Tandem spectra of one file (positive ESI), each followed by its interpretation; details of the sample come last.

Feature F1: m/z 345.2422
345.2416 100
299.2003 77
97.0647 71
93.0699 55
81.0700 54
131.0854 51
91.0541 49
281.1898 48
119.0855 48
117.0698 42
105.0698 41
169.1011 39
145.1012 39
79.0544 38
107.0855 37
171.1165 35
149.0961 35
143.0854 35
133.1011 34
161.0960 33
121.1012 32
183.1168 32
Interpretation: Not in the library, but it fragments like Canrenoic acid (CC12CCC(=O)C=C1C=CC1C2CCC2(C)C1CCC2(O)CCC(=O)O) offset by -13.9793 = +H2 -O. That gives C22H32O3 ([M+H]+). The link is tentative. Observed at 6.7 min.
Annotated peaks: 345.2416 C22H33O3+ precursor | 183.1168 C14H15+ | 171.1165 C13H15+ | 169.1011 C13H13+ | 161.0960 C11H13O+ | 149.0961 C10H13O+ | 143.0854 C11H11+ | 133.1011 C10H13+ | 131.0854 C10H11+ | 121.1012 C9H13+ | 119.0855 C9H11+ | 117.0698 C9H9+ | 107.0855 C8H11+ | 105.0698 C8H9+ | 97.0647 C6H9O+ | 93.0699 C7H9+ | 91.0541 C7H7+ | 81.0700 C6H9+ | 79.0544 C6H7+

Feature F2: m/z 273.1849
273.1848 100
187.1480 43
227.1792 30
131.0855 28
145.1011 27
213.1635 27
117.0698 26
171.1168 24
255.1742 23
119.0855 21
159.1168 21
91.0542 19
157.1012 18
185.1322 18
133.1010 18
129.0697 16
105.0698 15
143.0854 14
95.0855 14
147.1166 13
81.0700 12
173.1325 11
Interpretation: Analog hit: FA 20:5;O | [M+H-H2O]+ | delta -28.0313 | -C2H4. That gives C18H25O2+. The link is tentative. Observed at 6.8 min.
Annotated peaks: 273.1848 C18H25O2+ precursor | 255.1742 C18H23O+ loss of H2O | 213.1635 C16H21+ loss of C2H4O2 | 187.1480 C14H19+ loss of C4H6O2 | 185.1322 C14H17+ loss of C4H8O2 | 173.1325 C13H17+ | 171.1168 C13H15+ | 159.1168 C12H15+ | 157.1012 C12H13+ | 147.1166 C11H15+ | 143.0854 C11H11+ | 133.1010 C10H13+ | 131.0855 C10H11+ | 129.0697 C10H9+ | 119.0855 C9H11+ | 117.0698 C9H9+ | 105.0698 C8H9+ | 95.0855 C7H11+ | 91.0542 C7H7+ | 81.0700 C6H9+

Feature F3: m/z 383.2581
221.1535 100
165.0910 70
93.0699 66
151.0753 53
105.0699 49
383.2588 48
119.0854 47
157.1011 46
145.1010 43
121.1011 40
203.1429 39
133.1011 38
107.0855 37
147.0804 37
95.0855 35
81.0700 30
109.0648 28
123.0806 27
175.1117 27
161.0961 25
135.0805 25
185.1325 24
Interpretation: Composition C25H35O3+; not identified further. Likely class: Prenol lipids. Observed at 6.8 min.
Annotated peaks: 383.2588 C25H35O3+ precursor | 221.1535 C14H21O2+ | 203.1429 C14H19O+ | 185.1325 C14H17+ | 175.1117 C12H15O+ | 165.0910 C10H13O2+ | 161.0961 C11H13O+ | 157.1011 C12H13+ | 151.0753 C9H11O2+ | 147.0804 C10H11O+ | 135.0805 C9H11O+ | 133.1011 C10H13+ | 123.0806 C8H11O+ | 121.1011 C9H13+ | 119.0854 C9H11+ | 109.0648 C7H9O+ | 107.0855 C8H11+ | 105.0699 C8H9+ | 95.0855 C7H11+ | 93.0699 C7H9+ | 81.0700 C6H9+

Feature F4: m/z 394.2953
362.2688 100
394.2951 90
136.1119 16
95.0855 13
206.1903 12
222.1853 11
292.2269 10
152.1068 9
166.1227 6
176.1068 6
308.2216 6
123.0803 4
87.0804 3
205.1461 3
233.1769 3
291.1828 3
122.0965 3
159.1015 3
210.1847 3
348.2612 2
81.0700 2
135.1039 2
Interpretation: Composition C23H40NO4+; not identified further. Observed at 6.8 min.
Annotated peaks: 394.2951 C23H40NO4+ precursor | 362.2688 C22H36NO3+ loss of CH4O | 308.2216 C18H30NO3+ loss of C5H10O | 292.2269 C18H30NO2+ | 222.1853 C14H24NO+ | 206.1903 C14H24N+ | 176.1068 C11H14NO+ | 166.1227 C10H16NO+ | 152.1068 C9H14NO+ | 136.1119 C9H14N+ | 95.0855 C7H11+

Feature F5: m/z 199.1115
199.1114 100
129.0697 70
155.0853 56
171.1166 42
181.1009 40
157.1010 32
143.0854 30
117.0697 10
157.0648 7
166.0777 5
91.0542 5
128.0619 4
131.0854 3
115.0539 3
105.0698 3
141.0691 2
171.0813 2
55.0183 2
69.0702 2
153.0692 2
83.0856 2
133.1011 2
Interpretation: Composition C14H15O+; not identified further. Observed at 7.3 min.
Annotated peaks: 199.1114 C14H15O+ precursor | 181.1009 C14H13+ loss of H2O | 171.1166 C13H15+ loss of CO | 157.1010 C12H13+ loss of C2H2O | 157.0648 C11H9O+ loss of C3H6 | 155.0853 C12H11+ loss of C2H4O | 143.0854 C11H11+ loss of C3H4O | 131.0854 C10H11+ loss of C4H4O | 129.0697 C10H9+ loss of C4H6O | 117.0697 C9H9+ loss of C5H6O | 115.0539 C9H7+ loss of C5H8O | 91.0542 C7H7+

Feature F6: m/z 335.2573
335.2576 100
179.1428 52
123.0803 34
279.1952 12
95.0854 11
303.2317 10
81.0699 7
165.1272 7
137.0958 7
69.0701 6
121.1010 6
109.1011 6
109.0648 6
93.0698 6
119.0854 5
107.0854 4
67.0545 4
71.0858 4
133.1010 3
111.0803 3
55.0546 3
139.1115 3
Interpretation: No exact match. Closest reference: FA 18:4 ethyl ester ([M+H]+ 305.2475), shifted by +30.0106 (+CH2O). Formula C21H34O3, [M+H]+. The scaffold is a hypothesis. Observed at 7.4 min.
Annotated peaks: 335.2576 C21H35O3+ precursor | 179.1428 C12H19O+ | 165.1272 C11H17O+ | 139.1115 C9H15O+ | 137.0958 C9H13O+ | 133.1010 C10H13+ | 123.0803 C8H11O+ | 121.1010 C9H13+ | 119.0854 C9H11+ | 111.0803 C7H11O+ | 109.1011 C8H13+ | 109.0648 C7H9O+ | 107.0854 C8H11+ | 95.0854 C7H11+ | 93.0698 C7H9+ | 81.0699 C6H9+ | 69.0701 C5H9+ | 67.0545 C5H7+ | 55.0546 C4H7+

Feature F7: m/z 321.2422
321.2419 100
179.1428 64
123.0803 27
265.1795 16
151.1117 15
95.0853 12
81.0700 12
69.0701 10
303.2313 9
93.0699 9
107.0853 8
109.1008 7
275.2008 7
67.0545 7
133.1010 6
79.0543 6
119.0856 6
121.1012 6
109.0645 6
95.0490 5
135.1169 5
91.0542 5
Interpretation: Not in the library, but it fragments like FA 18:3;O offset by +26.0157 = +C2H2. Formula C20H32O3, [M+H]+. The scaffold is a hypothesis. Observed at 7.6 min.
Annotated peaks: 321.2419 C20H33O3+ precursor | 303.2313 C20H31O2+ loss of H2O | 179.1428 C12H19O+ | 151.1117 C10H15O+ | 135.1169 C10H15+ | 133.1010 C10H13+ | 123.0803 C8H11O+ | 121.1012 C9H13+ | 119.0856 C9H11+ | 109.1008 C8H13+ | 109.0645 C7H9O+ | 107.0853 C8H11+ | 95.0853 C7H11+ | 95.0490 C6H7O+ | 93.0699 C7H9+ | 91.0542 C7H7+ | 81.0700 C6H9+ | 79.0543 C6H7+ | 69.0701 C5H9+ | 67.0545 C5H7+

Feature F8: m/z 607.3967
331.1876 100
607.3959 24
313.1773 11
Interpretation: Ion C36H56NaO6+, likely [M+Na]+ of C36H56O6; structure open. Observed at 7.9 min.
Annotated peaks: 607.3959 C36H56NaO6+ precursor | 331.1876 C18H28NaO4+ | 313.1773 C18H26NaO3+

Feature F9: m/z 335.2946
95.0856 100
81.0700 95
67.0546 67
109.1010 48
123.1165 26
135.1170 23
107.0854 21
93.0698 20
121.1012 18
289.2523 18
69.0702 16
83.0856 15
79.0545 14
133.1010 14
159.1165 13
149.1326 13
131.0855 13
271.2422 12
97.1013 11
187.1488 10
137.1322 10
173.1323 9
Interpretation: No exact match. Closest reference: FA 18:3 ethyl ester ([M+H]+ 307.2632), shifted by +28.0313 (+C2H4). Ion C22H39O2+, neutral C22H38O2. Likely change: C2H4 more (chain two carbons longer, or two methyls). Observed at 8.1 min.
Annotated peaks: 289.2523 C20H33O+ loss of C2H6O | 271.2422 C20H31+ loss of C2H8O2 | 173.1323 C13H17+ | 159.1165 C12H15+ | 149.1326 C11H17+ | 137.1322 C10H17+ | 135.1170 C10H15+ | 133.1010 C10H13+ | 131.0855 C10H11+ | 123.1165 C9H15+ | 121.1012 C9H13+ | 109.1010 C8H13+ | 107.0854 C8H11+ | 97.1013 C7H13+ | 95.0856 C7H11+ | 93.0698 C7H9+ | 83.0856 C6H11+ | 81.0700 C6H9+ | 79.0545 C6H7+ | 69.0702 C5H9+ | 67.0546 C5H7+

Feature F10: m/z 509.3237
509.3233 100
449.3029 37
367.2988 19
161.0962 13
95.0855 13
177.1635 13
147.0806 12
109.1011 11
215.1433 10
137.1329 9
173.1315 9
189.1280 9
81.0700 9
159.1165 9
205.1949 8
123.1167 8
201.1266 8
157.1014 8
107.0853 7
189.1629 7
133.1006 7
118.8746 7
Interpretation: Ion C30H46NaO5+, likely [M+Na]+ of C30H46O5; structure open. Observed at 8.2 min.
Annotated peaks: 509.3233 C30H46NaO5+ precursor | 449.3029 C28H42NaO3+ loss of C2H4O2 | 367.2988 C26H39O+ | 215.1433 C15H19O+ | 205.1949 C15H25+ | 201.1266 C14H17O+ | 189.1629 C14H21+ | 189.1280 C13H17O+ | 177.1635 C13H21+ | 173.1315 C13H17+ | 161.0962 C11H13O+ | 159.1165 C12H15+ | 157.1014 C12H13+ | 147.0806 C10H11O+ | 137.1329 C10H17+ | 133.1006 C10H13+ | 123.1167 C9H15+ | 109.1011 C8H13+ | 107.0853 C8H11+ | 95.0855 C7H11+ | 81.0700 C6H9+

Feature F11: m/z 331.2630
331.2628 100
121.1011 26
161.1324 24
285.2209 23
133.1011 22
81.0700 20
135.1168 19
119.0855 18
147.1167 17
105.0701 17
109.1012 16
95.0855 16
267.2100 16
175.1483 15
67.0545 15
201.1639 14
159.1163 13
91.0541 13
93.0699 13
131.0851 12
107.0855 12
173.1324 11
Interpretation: FA 20:5 ethyl ester, C22H34O2, [M+H]+ (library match). The chain is known only by its carbons and double bonds. Observed at 8.7 min.
Annotated peaks: 331.2628 C22H35O2+ precursor | 285.2209 C20H29O+ loss of C2H6O | 267.2100 C20H27+ loss of C2H8O2 | 201.1639 C15H21+ | 175.1483 C13H19+ | 173.1324 C13H17+ | 161.1324 C12H17+ | 159.1163 C12H15+ | 147.1167 C11H15+ | 135.1168 C10H15+ | 133.1011 C10H13+ | 131.0851 C10H11+ | 121.1011 C9H13+ | 119.0855 C9H11+ | 109.1012 C8H13+ | 107.0855 C8H11+ | 105.0701 C8H9+ | 95.0855 C7H11+ | 93.0699 C7H9+ | 91.0541 C7H7+ | 81.0700 C6H9+ | 67.0545 C5H7+

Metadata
Source given for the study: environmental samples
Acquired on: Q Exactive
Sample: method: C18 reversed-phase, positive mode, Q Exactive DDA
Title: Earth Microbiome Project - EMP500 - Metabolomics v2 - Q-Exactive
